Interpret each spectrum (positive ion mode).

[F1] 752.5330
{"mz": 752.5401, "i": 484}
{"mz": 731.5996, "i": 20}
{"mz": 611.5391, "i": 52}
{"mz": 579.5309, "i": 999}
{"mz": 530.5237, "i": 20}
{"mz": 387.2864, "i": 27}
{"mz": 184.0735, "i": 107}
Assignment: Ion formula C41H80KNO6P+; adduct and structure open. This ion alone may not settle the call. Elutes at 395 s.

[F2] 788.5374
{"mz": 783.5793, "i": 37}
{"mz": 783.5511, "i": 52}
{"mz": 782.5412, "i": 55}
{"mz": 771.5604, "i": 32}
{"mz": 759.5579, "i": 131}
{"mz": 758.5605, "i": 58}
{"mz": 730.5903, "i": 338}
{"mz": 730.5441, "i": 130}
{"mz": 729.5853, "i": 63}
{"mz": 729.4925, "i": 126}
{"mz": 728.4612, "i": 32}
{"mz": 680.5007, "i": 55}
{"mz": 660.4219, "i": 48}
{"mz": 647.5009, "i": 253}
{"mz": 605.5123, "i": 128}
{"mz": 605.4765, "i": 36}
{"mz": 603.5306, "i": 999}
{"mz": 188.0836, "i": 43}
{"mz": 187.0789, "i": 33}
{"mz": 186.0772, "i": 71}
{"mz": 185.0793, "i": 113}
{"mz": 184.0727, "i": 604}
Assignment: Fragments are those of a phosphatidylserine. Mass fits PS 36:2, C42H78NO10P, as [M+H]+. Elutes at 375 s.
Peak assignments: 729.4925 C39H72NO9P+•; 680.5007 C39H71NO6P+ loss of C3H8O4; 660.4219 C34H63NO9P+ loss of C8H16O; 647.5009 C36H72O7P+ loss of C6H7NO3; 605.5123 C38H69O5+ loss of C4H10NO5P

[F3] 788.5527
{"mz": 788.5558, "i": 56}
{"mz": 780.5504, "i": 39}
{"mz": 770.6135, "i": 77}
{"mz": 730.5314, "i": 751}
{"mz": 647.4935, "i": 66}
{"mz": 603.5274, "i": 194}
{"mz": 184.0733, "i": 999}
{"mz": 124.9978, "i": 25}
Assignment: Lipid: PC O-38:8 (C46H78NO7P, [M+H]+). Sum composition; the individual chains are not resolved. Elutes at 355 s.
Peak assignments: 788.5558 C46H79NO7P+ (precursor); 730.5314 C44H75O6P+•; 184.0733 C5H15NO4P+

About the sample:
Organism: Homo sapiens
Method: positive mode QTOF
Clinical group: bipolar disorder (type I)
Material: fasted plasma
Study: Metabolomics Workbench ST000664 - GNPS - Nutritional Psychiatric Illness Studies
